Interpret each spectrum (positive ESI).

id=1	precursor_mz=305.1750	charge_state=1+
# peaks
83.0493  170 C5H7O+
109.0651  185 C7H9O+
119.0855  157 C9H11+
133.1013  184
157.1015  217 C12H13+
159.1171  208 C12H15+
161.0963  187 C11H13O+
171.1170  188 C13H15+
185.0966  190 C13H13O+
185.1323  162 C14H17+
187.1119  182 C13H15O+
189.0911  198 C12H13O2+
203.1065  166 C13H15O2+
205.1225  195 C13H17O2+
227.1076  167 C15H15O2+ (loss of C3H10O2)
227.1435  207 C16H19O+ (loss of C2H6O3)
245.1172  211 C15H17O3+ (loss of C3H8O)
245.1537  385 C16H21O2+ (loss of C2H4O2)
259.1694  245 C17H23O2+ (loss of CH2O2)
269.1540  173 C18H21O2+ (loss of 2 H2O)
287.1644  695 C18H23O3+ (loss of H2O)
305.1750  1000 precursor
Result: Ion formula C18H25O4+; adduct and structure open. Estimated probability 1.00. Elutes at 456 s.

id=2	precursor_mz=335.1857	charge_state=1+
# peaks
95.0856  403 C7H11+
107.0857  379 C8H11+
119.0857  325 C9H11+
121.1015  336 C9H13+
123.0806  304 C8H11O+
133.1014  339
145.1015  352
157.1014  327 C12H13+
159.1171  352 C12H15+
171.1170  333 C13H15+
173.1331  303 C13H17+
215.1072  317 C14H15O2+
243.1388  402 C16H19O2+ (loss of C3H8O3)
257.1539  497 C17H21O2+ (loss of C2H6O3)
271.1693  382 C18H23O2+ (loss of CH2O2 + H2O)
289.1798  376 C18H25O3+ (loss of CH2O2)
299.1643  354 C19H23O3+ (loss of 2 H2O)
299.2010  316
303.1596  439 C18H23O4+ (loss of CH4O)
317.1750  769 C19H25O4+ (loss of H2O)
317.2115  424
335.1854  1000 precursor
Result: Ion formula C19H27O5+; adduct and structure open. Estimated probability 1.00. Elutes at 457 s.

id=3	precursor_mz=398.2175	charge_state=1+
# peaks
81.0702  378 C6H9+
107.0857  422 C8H11+
121.0650  963 C8H9O+
125.0963  836 C8H13O+
135.0806  410 C9H11O+
143.0260  625
157.0416  372
229.1228  369
243.1386  443
271.1332  506 C17H19O3+
285.1487  519 C18H21O3+
289.1439  409 C17H21O4+
303.1593  618 C18H23O4+ (loss of C2H9NO3)
313.1437  372 C19H21O4+ (loss of CH11NO3)
317.1750  515 C19H25O4+ (loss of CH7NO3)
321.1703  604 C18H25O5+ (loss of C2H7NO2)
331.1545  711 C19H23O5+ (loss of CH9NO2)
335.1857  419 C19H27O5+ (loss of CH5NO2)
345.1695  543 C20H25O5+ (loss of 2 H2O + NH3)
349.1655  789 C19H25O6+ (loss of CH7NO)
363.1804  1000 C20H27O6+ (loss of H2O + NH3)
381.1913  728 C20H29O7+ (loss of NH3)
Result: Ion C20H32NO7+, likely [M+NH4]+ of C20H28O7; structure open. Estimated probability 0.98. Elutes at 457 s.

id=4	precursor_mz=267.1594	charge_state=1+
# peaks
93.0700  105 C7H9+
95.0856  88 C7H11+
97.0649  244 C6H9O+
123.0806  107 C8H11O+
129.0912  85 C7H13O2+
139.0755  87 C8H11O2+
147.0806  75 C10H11O+
151.0756  107 C9H11O2+
151.1119  141 C10H15O+
163.1120  90 C11H15O+
175.0756  99
175.1119  107 C12H15O+ (loss of C3H8O3)
189.1276  201 C13H17O+ (loss of C2H6O3)
193.0863  82 C11H13O3+ (loss of C4H10O)
193.1225  293 C12H17O2+ (loss of C3H6O2)
199.1119  71 C14H15O+ (loss of CH8O3)
207.1051  92
207.1382  1000 C13H19O2+ (loss of C2H4O2)
217.1226  481 C14H17O2+ (loss of CH6O2)
235.1332  838 C14H19O3+ (loss of CH4O)
249.1487  272 C15H21O3+ (loss of H2O)
267.1593  889 precursor
Result: Ion formula C15H23O4+; adduct and structure open. Estimated probability 1.00. Elutes at 458 s.

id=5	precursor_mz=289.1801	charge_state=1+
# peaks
95.0857  194 C7H11+
107.0857  193 C8H11+
119.0857  244 C9H11+
133.1013  314
145.1015  230
159.1170  315 C12H15+
161.0965  234 C11H13O+
169.1011  227 C13H13+
171.1171  213 C13H15+
173.0966  248 C12H13O+
185.1328  197 C14H17+
187.1121  346 C13H15O+
201.1275  188 C14H17O+ (loss of C4H8O2)
211.1131  192
213.1278  293 C15H17O+ (loss of C3H8O2)
215.1073  217 C14H15O2+ (loss of C4H10O)
229.1207  239
229.1578  359
231.1380  274 C15H19O2+ (loss of C3H6O)
240.1311  187
271.1702  886 C18H23O2+ (loss of H2O)
289.1805  1000 precursor
Result: Ion formula C18H25O3+; adduct and structure open. Estimated probability 1.00. Elutes at 460 s.

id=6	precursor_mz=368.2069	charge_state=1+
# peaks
133.1013  243
171.1169  224 C13H15+
185.1327  228 C14H17+
227.1431  245 C16H19O+
231.1380  237 C15H19O2+
245.1539  318 C16H21O2+
255.1381  282 C17H19O2+
259.1329  220 C16H19O3+
259.1697  234 C17H23O2+
273.1487  436 C17H21O3+ (loss of C2H9NO3)
287.1643  453 C18H23O3+ (loss of CH7NO3)
291.1591  318 C17H23O4+ (loss of C2H7NO2)
301.1436  408 C18H21O4+ (loss of CH9NO2)
305.1747  603 C18H25O4+ (loss of CH5NO2)
315.1590  379 C19H23O4+ (loss of 2 H2O + NH3)
315.1956  245
319.1542  725 C18H23O5+ (loss of CH7NO)
333.1328  212
333.1696  1000 C19H25O5+ (loss of H2O + NH3)
333.2066  333
351.1429  246
351.1806  847 C19H27O6+ (loss of NH3)
Result: Ion C19H30NO6+, likely [M+NH4]+ of C19H26O6; structure open. Estimated probability 0.99. Elutes at 461 s.

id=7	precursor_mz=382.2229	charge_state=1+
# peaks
79.0545  423 C6H7+
81.0702  674 C6H9+
93.0701  745 C7H9+
95.0857  495 C7H11+
105.0700  411 C8H9+
107.0857  402 C8H11+
109.0650  353 C7H9O+
119.0858  374 C9H11+
121.0650  379 C8H9O+
121.1013  500 C9H13+
133.1014  415
177.1277  440 C12H17O+
178.1312  449
206.1625  336
301.1802  377 C19H25O3+ (loss of CH7NO3)
315.1598  349 C19H23O4+ (loss of CH9NO2)
329.1754  491 C20H25O4+ (loss of 2 H2O + NH3)
333.1705  355 C19H25O5+ (loss of CH7NO)
347.1487  366
347.1861  1000 C20H27O5+ (loss of H2O + NH3)
365.1595  467
365.1967  556 C20H29O6+ (loss of NH3)
Result: Ion C20H32NO6+, likely [M+NH4]+ of C20H28O6; structure open. Estimated probability 0.97. Elutes at 461 s.

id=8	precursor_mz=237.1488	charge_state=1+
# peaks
81.0701  138 C6H9+
93.0700  101 C7H9+
105.0700  147 C8H9+
107.0856  127 C8H11+
119.0857  308 C9H11+
121.1012  101 C9H13+
131.0857  297 C10H11+
133.1013  229
135.0806  94 C9H11O+
145.1014  272
147.1171  94 C11H15+ (loss of C3H6O3)
163.0756  151 C10H11O2+ (loss of C4H10O)
165.0912  112 C10H13O2+ (loss of C4H8O)
173.1327  1000 C13H17+ (loss of CH2O2 + H2O)
175.1484  141 C13H19+ (loss of CH2O3)
177.0912  169 C11H13O2+ (loss of C3H8O)
177.1275  110 C12H17O+ (loss of C2H4O2)
191.1069  103 C12H15O2+ (loss of C2H6O)
191.1432  156 C13H19O+ (loss of CH2O2)
201.1275  289 C14H17O+ (loss of 2 H2O)
219.1383  733 C14H19O2+ (loss of H2O)
237.1487  377 precursor
Result: Ion C14H21O3+, likely [M+H]+ of C14H20O3; structure open. Estimated probability 0.95. Elutes at 462 s.

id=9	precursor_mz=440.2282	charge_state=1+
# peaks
81.0701  587 C6H9+
93.0701  494 C7H9+
95.0857  665 C7H11+
105.0699  393 C8H9+
107.0857  751 C8H11+
109.1014  620 C8H13+
119.0857  530 C9H11+
121.1013  517 C9H13+
133.1013  433
137.0963  835 C9H13O+
285.1490  382
299.1646  389 C19H23O3+
327.1595  380 C20H23O4+
345.1701  676 C20H25O5+ (loss of C2H9NO3)
348.2904  659
359.1863  444 C21H27O5+ (loss of CH7NO3)
366.3009  860
373.1649  469 C21H25O6+ (loss of CH9NO2)
391.1777  678
405.1910  1000 C22H29O7+ (loss of H2O + NH3)
422.3274  509
423.2052  528
Result: Ion formula C22H34NO8+; adduct and structure open. Estimated probability 0.99. Elutes at 462 s.

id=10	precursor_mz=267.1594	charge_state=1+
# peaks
93.0700  193 C7H9+
95.0857  161 C7H11+
97.0650  269 C6H9O+
107.0857  165 C8H11+
109.1014  178 C8H13+
119.0857  199 C9H11+
123.0806  183 C8H11O+
133.1013  188
147.0806  176 C10H11O+
161.0963  179 C11H13O+
165.0912  449 C10H13O2+
175.1120  266 C12H15O+ (loss of C3H8O3)
189.1277  322 C13H17O+ (loss of C2H6O3)
193.1226  366 C12H17O2+ (loss of C3H6O2)
207.1023  225 C12H15O3+ (loss of C3H8O)
207.1382  924 C13H19O2+ (loss of C2H4O2)
217.1227  457 C14H17O2+ (loss of CH6O2)
222.1856  658
235.0983  158
235.1331  1000 C14H19O3+ (loss of CH4O)
249.1488  306 C15H21O3+ (loss of H2O)
267.1590  970 precursor
Result: Ion formula C15H23O4+; adduct and structure open. Estimated probability 1.00. Elutes at 463 s.

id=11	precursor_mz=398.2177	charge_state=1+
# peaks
95.0493  297 C6H7O+
107.0857  324 C8H11+
109.0650  529 C7H9O+
113.0598  854 C6H9O2+
119.0856  290 C9H11+
121.0650  397 C8H9O+
125.0963  266 C8H13O+
133.1014  269
145.1015  339
161.0963  278 C11H13O+
173.0963  272 C12H13O+
191.1069  1000 C12H15O2+
285.1487  339 C18H21O3+
303.1592  437 C18H23O4+ (loss of C2H9NO3)
317.1752  404 C19H25O4+ (loss of CH7NO3)
321.1700  301 C18H25O5+ (loss of C2H7NO2)
331.1545  528 C19H23O5+ (loss of CH9NO2)
335.1856  300 C19H27O5+ (loss of CH5NO2)
345.1696  389 C20H25O5+ (loss of 2 H2O + NH3)
349.1653  560 C19H25O6+ (loss of CH7NO)
363.1803  771 C20H27O6+ (loss of H2O + NH3)
381.1913  460 C20H29O7+ (loss of NH3)
Result: Ion C20H32NO7+, likely [M+NH4]+ of C20H28O7; structure open. Estimated probability 0.96. Elutes at 464 s.

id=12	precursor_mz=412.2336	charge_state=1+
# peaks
95.0493  366 C6H7O+
107.0855  403 C8H11+
113.0600  378 C6H9O2+
145.1012  396
161.0964  427 C11H13O+
229.1228  412
285.1487  471 C18H21O3+
299.1644  661 C19H23O3+
317.1388  601 C18H21O5+ (loss of C3H13NO2)
317.1754  563 C19H25O4+ (loss of C2H9NO3)
327.1595  586 C20H23O4+ (loss of CH11NO3)
331.1912  461 C20H27O4+ (loss of CH7NO3)
345.1334  467
345.1704  882 C20H25O5+ (loss of CH9NO2)
349.2019  453 C20H29O5+ (loss of CH5NO2)
359.1856  671 C21H27O5+ (loss of 2 H2O + NH3)
363.1435  749
363.1815  578 C20H27O6+ (loss of CH7NO)
377.1583  534
377.1970  1000 C21H29O6+ (loss of H2O + NH3)
395.1686  505
395.2086  484
Result: Ion C21H34NO7+, likely [M+NH4]+ of C21H30O7; structure open. Estimated probability 0.96. Elutes at 465 s.

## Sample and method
Source given for the study: Ocean Environmental Samples
Mass spectrometer: Q Exactive
Method: Q Exactive LC-MS
Dataset: 220420 PlumesBlooms EnvMetabOrbi
MassIVE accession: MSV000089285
